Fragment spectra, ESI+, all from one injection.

Spectrum(spectrum=1, precursor=369.3498, charge="1+", productMz=[369.3506, 161.1320, 147.1164, 135.1164, 109.1008, 175.1475, 149.1320, 95.0850, 259.2413, 215.1788, 243.2098, 189.1633, 257.2253, 203.1790, 287.2723, 123.1165, 233.2257, 229.1945, 163.1477, 273.2567, 247.2414, 201.1634], int=[100, 20, 20, 13, 10, 9, 8, 8, 7, 7, 7, 6, 6, 6, 5, 5, 5, 5, 5, 4, 4, 4], annotation=["C27H45+ (precursor)", "C12H17+", "C11H15+", "C10H15+", "C8H13+", "C13H19+", "C11H17+", "C7H11+", "C19H31+", "C16H23+", "C18H27+", "C14H21+", "C19H29+", "C15H23+", "C21H35+ (C6H10 lost)", "C9H15+", "C17H29+", "C17H25+", "C12H19+", "C20H33+ (C7H12 lost)", "C18H31+", "C15H21+"])
Call: The ion is C27H45+. Likely class: Steroids and steroid derivatives. Eluted at 4472 s.

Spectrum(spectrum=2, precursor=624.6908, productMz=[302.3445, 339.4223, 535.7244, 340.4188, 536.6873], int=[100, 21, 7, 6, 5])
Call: Unassigned. Eluted at 4492 s.

Spectrum(spectrum=3, precursor=208.2052, charge="1+", productMz=[208.2054, 100.1116, 182.1903], int=[100, 1, 1], annotation=["C14H26N+ (precursor)", "C6H14N+", "C12H24N+ (C2H2 lost)"])
Call: The ion is C14H26N+. Eluted at 4825 s.

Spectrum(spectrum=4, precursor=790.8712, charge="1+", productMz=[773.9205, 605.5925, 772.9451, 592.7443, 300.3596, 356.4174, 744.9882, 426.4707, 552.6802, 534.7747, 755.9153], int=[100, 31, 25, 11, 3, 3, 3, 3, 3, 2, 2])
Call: No confident match or formula. Eluted at 4472 s.

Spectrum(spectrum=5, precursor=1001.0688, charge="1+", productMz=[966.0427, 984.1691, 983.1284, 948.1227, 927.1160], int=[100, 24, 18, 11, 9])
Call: Unassigned. Eluted at 4534 s.

Spectrum(spectrum=6, precursor=208.2051, charge="1+", productMz=[208.2053, 100.1117, 182.1901], int=[100, 2, 1], annotation=["C14H26N+ (precursor)", "C6H14N+", "C12H24N+ (C2H2 lost)"])
Call: The ion is C14H26N+. Eluted at 4760 s.

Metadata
Sample origin: Homo sapiens
MS platform: LTQ Orbitrap Velos
Treatment: mock infection
Material: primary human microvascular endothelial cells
Extract: MPLEx chloroform phase (lipids)
Time: 12 h
Method: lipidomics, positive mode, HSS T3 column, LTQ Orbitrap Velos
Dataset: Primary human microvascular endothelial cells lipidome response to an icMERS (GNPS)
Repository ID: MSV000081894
